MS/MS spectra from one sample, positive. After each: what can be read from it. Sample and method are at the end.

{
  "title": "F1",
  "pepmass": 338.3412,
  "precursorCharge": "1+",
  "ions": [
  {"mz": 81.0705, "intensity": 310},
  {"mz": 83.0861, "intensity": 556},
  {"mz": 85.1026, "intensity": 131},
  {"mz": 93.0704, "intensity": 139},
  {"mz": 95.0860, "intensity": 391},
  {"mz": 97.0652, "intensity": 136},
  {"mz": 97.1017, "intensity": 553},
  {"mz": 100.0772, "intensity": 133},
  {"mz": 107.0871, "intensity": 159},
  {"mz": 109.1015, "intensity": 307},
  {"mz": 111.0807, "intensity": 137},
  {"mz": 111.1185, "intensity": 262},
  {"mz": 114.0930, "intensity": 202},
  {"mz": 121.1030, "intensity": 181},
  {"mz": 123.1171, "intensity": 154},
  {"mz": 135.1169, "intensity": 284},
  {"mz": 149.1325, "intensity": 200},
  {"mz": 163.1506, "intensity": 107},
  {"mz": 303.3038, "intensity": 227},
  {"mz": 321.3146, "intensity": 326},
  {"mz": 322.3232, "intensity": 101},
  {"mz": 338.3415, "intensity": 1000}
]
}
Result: Peaks explained: 97.1017 C7H13+, 95.0860 C7H11+, 83.0861 C6H11+. The ion is C22H44NO+. Likely class: Fatty Acyls. tR 6.2 min.

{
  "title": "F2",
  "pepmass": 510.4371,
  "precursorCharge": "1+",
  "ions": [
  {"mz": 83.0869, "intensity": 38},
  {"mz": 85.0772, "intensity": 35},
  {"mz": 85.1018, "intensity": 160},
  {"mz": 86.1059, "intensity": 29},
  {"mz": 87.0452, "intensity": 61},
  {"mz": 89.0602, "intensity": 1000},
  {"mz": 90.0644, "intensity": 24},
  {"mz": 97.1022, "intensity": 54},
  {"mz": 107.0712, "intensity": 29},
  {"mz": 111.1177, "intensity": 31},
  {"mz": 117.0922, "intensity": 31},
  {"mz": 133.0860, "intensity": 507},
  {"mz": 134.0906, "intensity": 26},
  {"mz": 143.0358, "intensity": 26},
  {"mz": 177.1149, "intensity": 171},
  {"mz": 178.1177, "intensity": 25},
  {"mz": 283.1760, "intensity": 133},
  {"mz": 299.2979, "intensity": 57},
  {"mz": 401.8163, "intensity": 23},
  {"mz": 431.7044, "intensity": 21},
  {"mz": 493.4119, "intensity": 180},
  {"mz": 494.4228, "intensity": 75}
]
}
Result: Fragments: 493.4119 C27H57O7+, 283.1760 C12H27O7+, 85.1018 C6H13+. Ion C27H60NO7+, likely [M+NH4]+ of C27H56O7; structure open. Likely class: Organooxygen compounds. tR 6.3 min.
Structure candidates for C27H56O7 [M+NH4]+, most likely first: 0.50 CCCCCCCCCCCCCCCOCCOCCOCCOCCOCCOCCO; 0.50 not listed

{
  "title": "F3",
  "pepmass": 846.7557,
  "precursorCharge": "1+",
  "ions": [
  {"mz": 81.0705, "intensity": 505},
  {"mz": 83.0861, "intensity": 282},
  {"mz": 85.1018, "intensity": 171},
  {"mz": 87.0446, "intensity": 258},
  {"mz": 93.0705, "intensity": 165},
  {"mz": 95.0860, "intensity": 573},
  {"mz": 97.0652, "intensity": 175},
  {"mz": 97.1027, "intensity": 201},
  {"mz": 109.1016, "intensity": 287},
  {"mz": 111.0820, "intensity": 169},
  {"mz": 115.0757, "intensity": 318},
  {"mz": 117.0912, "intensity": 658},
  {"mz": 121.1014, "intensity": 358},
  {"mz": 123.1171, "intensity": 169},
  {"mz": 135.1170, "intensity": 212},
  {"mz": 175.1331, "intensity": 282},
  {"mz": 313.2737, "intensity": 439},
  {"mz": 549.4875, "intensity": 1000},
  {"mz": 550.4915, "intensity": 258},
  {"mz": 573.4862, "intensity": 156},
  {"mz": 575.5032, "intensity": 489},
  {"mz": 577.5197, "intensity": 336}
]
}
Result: Fragment formulas: 575.5032 C37H67O4+, 549.4875 C35H65O4+, 313.2737 C19H37O3+, 117.0912 C6H13O2+, 95.0860 C7H11+, 81.0705 C6H9+. Lipid: TG 50:3 (C53H96O6, [M+NH4]+). tR 6.3 min.

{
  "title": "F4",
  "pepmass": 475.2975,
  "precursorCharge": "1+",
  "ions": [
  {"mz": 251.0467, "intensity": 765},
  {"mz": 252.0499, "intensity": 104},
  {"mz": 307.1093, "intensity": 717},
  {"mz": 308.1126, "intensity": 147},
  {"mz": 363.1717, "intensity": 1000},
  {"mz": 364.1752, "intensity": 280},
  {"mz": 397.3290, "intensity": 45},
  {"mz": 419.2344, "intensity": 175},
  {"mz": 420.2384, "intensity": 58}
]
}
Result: Peaks explained: 419.2344 C24H36O4P+, 363.1717 C20H28O4P+, 307.1093 C16H20O4P+, 251.0467 C12H12O4P+. Ion C28H44O4P+, likely [M+H]+ of C28H43O4P; structure open. Likely class: Organic phosphoric acids and derivatives. tR 6.4 min.
Structure candidates for C28H43O4P [M+H]+, most likely first: 0.30 bis(2,4-ditert-butylphenyl) hydrogen phosphate, CC(C)(C)c1ccc(OP(=O)(O)Oc2ccc(C(C)(C)C)cc2C(C)(C)C)c(C(C)(C)C)c1; 0.07 bis(2,6-ditert-butylphenyl) hydrogen phosphate, CC(C)(C)c1cccc(C(C)(C)C)c1OP(=O)(O)Oc1c(C(C)(C)C)cccc1C(C)(C)C; 0.04 CC(C)(C)CC(C)(C)c1ccc(OP(=O)(O)Oc2ccc(C(C)(C)CC(C)(C)C)cc2)cc1; 0.03 bis(3,5-ditert-butylphenyl) hydrogen phosphate, CC(C)(C)c1cc(OP(=O)(O)Oc2cc(C(C)(C)C)cc(C(C)(C)C)c2)cc(C(C)(C)C)c1; 0.56 not listed

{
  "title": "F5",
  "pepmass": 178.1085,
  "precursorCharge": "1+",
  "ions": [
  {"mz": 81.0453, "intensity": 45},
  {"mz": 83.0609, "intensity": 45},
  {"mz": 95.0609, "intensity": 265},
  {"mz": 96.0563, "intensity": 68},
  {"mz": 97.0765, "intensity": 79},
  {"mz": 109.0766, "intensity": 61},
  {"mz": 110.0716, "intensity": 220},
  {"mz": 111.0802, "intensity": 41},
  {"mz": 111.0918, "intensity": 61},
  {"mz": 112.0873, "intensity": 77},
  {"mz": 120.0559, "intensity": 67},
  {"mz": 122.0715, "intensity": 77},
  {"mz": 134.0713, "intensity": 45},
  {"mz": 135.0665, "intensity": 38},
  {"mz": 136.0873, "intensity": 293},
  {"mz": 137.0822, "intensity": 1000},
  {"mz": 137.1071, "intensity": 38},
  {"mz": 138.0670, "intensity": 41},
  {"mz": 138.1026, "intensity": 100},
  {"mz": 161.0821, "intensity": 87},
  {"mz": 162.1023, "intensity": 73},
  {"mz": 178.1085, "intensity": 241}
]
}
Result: Main product ions: 137.0822 C6H9N4+, 136.0873 C7H10N3+. The ion is C8H12N5+. tR 6.4 min.

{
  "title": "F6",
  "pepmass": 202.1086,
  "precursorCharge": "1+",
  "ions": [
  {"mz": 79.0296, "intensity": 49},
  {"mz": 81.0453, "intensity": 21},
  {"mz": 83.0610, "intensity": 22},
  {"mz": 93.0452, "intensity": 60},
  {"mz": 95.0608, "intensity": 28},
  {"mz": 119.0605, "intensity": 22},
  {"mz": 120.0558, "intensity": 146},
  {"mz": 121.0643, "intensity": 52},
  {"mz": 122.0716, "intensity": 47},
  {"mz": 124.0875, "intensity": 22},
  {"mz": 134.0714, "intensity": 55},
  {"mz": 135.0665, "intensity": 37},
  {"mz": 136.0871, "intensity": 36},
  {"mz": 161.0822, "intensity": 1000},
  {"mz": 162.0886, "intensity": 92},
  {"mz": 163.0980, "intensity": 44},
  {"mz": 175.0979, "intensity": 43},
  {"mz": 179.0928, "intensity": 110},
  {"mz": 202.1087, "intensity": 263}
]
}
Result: Fragments: 161.0822 C8H9N4+, 134.0714 C7H8N3+, 122.0716 C6H8N3+, 120.0558 C6H6N3+, 93.0452 C5H5N2+, 79.0296 C4H3N2+. The ion is C10H12N5+. tR 6.5 min.

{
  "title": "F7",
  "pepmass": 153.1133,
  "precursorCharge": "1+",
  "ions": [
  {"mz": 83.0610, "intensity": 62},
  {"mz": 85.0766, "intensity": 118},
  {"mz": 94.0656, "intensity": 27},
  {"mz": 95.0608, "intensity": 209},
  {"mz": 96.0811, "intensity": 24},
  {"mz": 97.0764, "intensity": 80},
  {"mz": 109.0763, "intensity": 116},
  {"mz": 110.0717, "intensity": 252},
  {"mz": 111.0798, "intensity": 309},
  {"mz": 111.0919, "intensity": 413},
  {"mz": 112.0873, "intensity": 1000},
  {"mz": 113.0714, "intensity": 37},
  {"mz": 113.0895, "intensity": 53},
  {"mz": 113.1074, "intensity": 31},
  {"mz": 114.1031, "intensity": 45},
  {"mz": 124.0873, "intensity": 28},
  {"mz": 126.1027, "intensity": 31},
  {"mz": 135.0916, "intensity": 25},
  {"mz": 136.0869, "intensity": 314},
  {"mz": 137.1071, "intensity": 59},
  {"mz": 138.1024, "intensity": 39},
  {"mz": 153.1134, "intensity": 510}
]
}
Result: Main product ions: 136.0869 C7H10N3+, 112.0873 C5H10N3+, 111.0919 C6H11N2+, 110.0717 C5H8N3+, 95.0608 C5H7N2+, 85.0766 C4H9N2+. The ion is C7H13N4+. tR 6.5 min.

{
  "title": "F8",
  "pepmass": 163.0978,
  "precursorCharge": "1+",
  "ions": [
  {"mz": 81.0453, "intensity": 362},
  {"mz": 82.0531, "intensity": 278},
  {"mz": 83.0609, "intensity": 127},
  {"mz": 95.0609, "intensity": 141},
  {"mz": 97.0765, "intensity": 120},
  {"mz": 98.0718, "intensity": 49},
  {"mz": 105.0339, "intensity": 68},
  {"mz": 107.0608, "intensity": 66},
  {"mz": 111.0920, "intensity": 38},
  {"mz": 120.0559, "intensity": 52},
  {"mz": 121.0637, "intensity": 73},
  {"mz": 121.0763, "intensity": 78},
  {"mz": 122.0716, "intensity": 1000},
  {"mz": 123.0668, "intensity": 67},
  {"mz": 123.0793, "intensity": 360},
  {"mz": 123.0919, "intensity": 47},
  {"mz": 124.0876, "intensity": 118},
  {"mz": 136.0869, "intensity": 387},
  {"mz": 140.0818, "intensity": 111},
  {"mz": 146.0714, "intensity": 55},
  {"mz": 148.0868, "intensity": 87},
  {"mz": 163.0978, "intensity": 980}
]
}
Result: Fragment formulas: 136.0869 C7H10N3+, 122.0716 C6H8N3+. The ion is C8H11N4+. tR 6.5 min.

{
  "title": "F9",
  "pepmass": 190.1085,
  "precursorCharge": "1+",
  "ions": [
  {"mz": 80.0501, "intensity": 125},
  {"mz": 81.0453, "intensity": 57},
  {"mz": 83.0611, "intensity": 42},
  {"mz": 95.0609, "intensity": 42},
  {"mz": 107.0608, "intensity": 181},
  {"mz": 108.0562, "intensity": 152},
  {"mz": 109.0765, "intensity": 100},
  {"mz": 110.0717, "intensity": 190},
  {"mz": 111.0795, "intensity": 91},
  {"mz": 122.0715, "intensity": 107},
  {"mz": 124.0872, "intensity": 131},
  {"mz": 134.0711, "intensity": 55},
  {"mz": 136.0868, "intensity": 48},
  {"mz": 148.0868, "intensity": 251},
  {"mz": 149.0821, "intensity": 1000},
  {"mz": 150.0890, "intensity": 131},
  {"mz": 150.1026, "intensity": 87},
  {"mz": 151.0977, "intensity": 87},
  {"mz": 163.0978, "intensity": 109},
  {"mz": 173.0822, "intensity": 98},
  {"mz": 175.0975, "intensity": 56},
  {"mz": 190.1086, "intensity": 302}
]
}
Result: Main product ions: 149.0821 C7H9N4+, 148.0868 C8H10N3+. The ion is C9H12N5+. tR 6.5 min.

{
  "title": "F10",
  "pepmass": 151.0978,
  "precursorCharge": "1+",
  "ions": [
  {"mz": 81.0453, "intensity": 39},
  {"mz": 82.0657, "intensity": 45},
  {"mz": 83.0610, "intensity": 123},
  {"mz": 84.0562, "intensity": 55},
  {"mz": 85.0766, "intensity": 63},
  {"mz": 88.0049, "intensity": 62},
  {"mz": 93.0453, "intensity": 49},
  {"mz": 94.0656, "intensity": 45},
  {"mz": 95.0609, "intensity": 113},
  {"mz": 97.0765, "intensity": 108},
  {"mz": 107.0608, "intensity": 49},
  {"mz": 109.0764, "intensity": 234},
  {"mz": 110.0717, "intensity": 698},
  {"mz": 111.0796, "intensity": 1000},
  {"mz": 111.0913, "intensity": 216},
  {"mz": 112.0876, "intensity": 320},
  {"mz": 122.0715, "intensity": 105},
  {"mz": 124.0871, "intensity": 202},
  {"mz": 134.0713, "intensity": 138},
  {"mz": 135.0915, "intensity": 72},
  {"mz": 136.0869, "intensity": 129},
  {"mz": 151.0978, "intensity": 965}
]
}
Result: Fragment formulas: 134.0713 C7H8N3+, 124.0871 C6H10N3+, 112.0876 C5H10N3+, 111.0913 C6H11N2+, 110.0717 C5H8N3+, 109.0764 C6H9N2+. The ion is C7H11N4+. tR 6.6 min.

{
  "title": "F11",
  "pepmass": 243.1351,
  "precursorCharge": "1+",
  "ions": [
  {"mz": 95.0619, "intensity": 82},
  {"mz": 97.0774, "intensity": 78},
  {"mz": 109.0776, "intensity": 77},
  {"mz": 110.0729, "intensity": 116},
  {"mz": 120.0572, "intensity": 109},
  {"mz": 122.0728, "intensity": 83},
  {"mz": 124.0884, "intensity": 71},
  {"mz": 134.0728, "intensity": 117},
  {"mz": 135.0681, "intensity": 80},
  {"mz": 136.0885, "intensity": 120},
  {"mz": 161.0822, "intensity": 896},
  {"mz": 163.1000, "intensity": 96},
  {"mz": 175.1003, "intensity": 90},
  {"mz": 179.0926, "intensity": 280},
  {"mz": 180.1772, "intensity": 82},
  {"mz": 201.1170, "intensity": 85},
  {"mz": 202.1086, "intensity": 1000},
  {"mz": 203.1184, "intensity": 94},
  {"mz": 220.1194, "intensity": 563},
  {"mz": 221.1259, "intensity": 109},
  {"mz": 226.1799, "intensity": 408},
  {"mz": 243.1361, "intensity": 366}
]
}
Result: The ion is C12H15N6+. This ion alone may not settle the call. tR 6.8 min.

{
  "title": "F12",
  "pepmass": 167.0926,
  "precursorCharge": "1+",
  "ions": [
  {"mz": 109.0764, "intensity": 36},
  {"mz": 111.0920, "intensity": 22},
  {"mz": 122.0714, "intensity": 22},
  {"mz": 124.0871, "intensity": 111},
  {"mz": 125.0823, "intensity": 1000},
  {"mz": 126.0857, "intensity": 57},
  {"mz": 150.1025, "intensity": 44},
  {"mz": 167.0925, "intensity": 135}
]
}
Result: Assigned ions: 125.0823 C5H9N4+, 124.0871 C6H10N3+. The ion is C7H11N4O+. Likely class: Organonitrogen compounds. tR 6.9 min.

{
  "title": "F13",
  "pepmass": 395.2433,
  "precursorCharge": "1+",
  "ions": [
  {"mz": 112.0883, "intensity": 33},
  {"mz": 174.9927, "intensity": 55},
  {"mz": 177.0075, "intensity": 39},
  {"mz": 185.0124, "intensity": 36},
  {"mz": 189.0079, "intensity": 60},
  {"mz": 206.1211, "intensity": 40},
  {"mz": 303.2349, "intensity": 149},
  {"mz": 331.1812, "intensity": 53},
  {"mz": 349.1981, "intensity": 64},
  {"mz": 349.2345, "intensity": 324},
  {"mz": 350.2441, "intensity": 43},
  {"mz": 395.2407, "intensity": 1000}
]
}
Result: Unknown. tR 6.9 min.

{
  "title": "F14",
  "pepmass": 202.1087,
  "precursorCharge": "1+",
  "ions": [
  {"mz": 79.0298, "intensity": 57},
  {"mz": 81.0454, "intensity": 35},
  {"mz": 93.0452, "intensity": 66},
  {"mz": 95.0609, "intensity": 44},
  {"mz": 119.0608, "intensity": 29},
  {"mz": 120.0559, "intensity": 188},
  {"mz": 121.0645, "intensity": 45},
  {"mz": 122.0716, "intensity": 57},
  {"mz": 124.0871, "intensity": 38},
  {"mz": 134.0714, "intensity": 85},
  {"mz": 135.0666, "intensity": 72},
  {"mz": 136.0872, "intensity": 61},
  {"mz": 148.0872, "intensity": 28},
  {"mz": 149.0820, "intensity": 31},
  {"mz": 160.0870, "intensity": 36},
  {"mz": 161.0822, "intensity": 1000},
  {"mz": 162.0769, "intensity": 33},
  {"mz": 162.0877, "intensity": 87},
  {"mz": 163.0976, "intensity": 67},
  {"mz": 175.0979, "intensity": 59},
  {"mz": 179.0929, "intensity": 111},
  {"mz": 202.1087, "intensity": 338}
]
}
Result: Main product ions: 161.0822 C8H9N4+, 134.0714 C7H8N3+, 120.0559 C6H6N3+. The ion is C10H12N5+. tR 7.1 min.

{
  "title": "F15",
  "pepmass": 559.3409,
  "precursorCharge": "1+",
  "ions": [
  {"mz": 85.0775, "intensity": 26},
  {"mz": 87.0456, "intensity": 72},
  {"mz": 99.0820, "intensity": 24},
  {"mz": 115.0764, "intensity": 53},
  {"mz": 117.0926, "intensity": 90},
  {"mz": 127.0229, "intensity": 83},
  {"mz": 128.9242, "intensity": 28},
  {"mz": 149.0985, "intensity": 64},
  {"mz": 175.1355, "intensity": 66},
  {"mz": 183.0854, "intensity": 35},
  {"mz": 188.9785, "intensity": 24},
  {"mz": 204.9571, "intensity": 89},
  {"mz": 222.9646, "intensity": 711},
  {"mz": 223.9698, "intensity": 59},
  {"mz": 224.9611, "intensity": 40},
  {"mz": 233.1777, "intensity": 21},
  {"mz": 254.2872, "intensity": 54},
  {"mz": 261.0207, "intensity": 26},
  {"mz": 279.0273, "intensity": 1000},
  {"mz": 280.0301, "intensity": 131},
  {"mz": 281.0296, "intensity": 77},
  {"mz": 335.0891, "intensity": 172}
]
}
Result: Unknown. tR 7.1 min.

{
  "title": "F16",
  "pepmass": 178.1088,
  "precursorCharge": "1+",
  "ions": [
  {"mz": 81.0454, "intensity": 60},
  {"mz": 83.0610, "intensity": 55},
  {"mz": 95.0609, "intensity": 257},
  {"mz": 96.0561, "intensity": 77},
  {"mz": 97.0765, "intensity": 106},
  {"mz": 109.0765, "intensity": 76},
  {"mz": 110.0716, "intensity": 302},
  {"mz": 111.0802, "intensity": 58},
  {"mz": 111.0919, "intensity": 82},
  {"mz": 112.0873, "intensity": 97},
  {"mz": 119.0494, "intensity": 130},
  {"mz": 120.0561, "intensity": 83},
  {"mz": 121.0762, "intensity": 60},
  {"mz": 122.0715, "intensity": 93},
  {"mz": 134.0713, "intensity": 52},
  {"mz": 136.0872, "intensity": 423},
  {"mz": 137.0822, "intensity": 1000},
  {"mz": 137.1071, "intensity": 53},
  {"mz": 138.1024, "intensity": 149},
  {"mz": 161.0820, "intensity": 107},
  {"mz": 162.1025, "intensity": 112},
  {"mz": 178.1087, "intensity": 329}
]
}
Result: Peaks explained: 137.0822 C6H9N4+, 136.0872 C7H10N3+. The ion is C8H12N5+. tR 7.3 min.

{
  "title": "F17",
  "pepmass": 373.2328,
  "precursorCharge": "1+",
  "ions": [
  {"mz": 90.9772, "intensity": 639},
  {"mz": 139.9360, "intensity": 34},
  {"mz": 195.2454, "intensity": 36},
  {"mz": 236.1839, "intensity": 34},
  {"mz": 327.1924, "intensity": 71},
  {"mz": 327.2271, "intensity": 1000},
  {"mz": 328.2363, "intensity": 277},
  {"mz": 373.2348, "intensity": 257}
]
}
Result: Unassigned. tR 7.3 min.

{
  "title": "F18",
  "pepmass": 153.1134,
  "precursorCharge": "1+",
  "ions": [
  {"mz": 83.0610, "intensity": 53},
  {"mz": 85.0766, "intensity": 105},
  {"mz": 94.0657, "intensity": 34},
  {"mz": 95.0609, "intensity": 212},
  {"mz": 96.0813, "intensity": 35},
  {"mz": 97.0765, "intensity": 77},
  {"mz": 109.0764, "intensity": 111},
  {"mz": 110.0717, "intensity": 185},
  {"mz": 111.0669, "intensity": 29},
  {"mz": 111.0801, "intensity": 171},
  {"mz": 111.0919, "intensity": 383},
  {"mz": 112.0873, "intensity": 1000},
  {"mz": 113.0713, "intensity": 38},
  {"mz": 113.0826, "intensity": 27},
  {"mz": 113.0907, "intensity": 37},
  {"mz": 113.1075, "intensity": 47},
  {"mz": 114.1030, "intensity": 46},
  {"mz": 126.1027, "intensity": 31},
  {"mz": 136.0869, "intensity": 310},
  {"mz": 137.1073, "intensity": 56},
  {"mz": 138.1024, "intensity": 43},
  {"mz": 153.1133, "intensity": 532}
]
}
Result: Fragment formulas: 136.0869 C7H10N3+, 112.0873 C5H10N3+, 111.0919 C6H11N2+, 95.0609 C5H7N2+. The ion is C7H13N4+. tR 7.4 min.

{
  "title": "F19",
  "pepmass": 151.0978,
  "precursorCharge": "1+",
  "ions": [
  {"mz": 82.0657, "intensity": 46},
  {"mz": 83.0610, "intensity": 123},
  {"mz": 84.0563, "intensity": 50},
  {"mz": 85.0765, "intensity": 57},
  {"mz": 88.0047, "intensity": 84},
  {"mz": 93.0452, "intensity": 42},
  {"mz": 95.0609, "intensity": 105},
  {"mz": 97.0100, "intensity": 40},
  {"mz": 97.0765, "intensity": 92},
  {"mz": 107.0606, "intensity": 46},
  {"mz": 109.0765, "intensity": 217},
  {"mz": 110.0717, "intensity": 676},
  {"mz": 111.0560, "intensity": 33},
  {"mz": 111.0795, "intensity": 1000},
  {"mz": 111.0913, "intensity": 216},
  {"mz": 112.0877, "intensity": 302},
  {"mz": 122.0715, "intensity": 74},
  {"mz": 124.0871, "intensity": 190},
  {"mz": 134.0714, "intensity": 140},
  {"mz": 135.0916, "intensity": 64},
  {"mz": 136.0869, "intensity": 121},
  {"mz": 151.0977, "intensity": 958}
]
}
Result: Fragments: 112.0877 C5H10N3+, 111.0913 C6H11N2+, 110.0717 C5H8N3+, 109.0765 C6H9N2+. The ion is C7H11N4+. tR 7.4 min.

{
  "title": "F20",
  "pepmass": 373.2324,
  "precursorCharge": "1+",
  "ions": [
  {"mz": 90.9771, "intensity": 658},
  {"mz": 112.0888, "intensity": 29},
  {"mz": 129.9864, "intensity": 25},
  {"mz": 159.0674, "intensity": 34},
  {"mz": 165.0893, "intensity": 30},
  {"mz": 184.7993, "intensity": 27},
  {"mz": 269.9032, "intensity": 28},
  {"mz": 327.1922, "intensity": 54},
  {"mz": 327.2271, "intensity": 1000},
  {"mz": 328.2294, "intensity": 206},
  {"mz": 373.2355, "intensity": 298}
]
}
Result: Not annotated. tR 7.4 min.

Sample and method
Listed for the study as a whole: Homo sapiens, environmental samples
Acquired on: Orbitrap (Q-Exactive)
Preparation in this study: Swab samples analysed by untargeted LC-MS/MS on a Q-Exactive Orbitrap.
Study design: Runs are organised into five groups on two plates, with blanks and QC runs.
Run details: material: swab
